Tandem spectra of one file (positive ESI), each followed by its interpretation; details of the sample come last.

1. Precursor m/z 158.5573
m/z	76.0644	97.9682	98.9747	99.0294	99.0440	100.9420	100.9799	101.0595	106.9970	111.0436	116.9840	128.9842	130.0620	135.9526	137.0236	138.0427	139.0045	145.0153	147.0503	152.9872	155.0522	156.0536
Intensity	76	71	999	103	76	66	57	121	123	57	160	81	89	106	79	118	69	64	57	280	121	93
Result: Unknown. Eluted at 2.0 min.

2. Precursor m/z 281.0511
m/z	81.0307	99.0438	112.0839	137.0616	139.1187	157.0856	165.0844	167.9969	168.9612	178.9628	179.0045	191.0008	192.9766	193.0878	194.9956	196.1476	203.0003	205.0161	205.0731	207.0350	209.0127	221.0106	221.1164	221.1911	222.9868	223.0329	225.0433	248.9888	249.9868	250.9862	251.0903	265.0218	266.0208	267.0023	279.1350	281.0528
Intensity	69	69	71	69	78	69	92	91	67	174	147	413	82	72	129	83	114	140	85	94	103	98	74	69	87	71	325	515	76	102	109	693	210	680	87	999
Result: Not annotated. Eluted at 3.4 min.

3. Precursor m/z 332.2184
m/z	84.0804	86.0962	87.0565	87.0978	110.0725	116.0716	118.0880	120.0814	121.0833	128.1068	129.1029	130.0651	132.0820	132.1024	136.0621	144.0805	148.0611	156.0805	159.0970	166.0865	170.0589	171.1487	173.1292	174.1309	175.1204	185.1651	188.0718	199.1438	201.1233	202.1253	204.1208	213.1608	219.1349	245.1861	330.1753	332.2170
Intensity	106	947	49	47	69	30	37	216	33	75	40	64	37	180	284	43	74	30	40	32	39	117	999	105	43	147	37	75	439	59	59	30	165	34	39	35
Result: Main product ions: 173.1292 C8H17N2O2+, 86.0962 C5H12N+. Ion C15H30N3O5+, likely [M+H]+ of C15H29N3O5; structure open. Eluted at 2.6 min.

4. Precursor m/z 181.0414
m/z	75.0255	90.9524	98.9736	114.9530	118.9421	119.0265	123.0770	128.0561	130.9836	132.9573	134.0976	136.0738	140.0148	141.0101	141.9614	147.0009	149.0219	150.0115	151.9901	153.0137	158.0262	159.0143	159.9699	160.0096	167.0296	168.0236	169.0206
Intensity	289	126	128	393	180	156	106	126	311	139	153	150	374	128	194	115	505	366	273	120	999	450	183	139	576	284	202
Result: Not annotated. Eluted at 3.9 min.

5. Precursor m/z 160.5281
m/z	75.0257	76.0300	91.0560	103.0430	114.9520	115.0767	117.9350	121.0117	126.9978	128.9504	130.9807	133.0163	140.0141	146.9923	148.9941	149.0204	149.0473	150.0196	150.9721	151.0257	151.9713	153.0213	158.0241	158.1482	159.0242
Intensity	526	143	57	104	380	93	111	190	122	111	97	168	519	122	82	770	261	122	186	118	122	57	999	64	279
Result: Unassigned. Eluted at 3.6 min.

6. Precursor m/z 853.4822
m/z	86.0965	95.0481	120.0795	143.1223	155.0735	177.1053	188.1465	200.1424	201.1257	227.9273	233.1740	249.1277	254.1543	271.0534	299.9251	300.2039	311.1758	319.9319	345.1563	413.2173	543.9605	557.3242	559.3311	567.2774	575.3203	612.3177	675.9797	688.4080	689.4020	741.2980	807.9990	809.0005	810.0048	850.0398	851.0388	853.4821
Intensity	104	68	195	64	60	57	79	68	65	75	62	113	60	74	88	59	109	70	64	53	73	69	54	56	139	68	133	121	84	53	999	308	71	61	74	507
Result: No annotation. Eluted at 3.1 min.

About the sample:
Sample origin: Eggerthella lenta
Mass spectrometer: maXis
Preparation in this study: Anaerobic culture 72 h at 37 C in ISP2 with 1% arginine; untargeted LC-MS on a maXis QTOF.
Method: maXis
Setting: anaerobic, 37 C
Medium: ISP2 with 1% arginine
Time: 72 h
Strain: 11C
Project: UCSF E lenta cultures of 30 isolates
Repository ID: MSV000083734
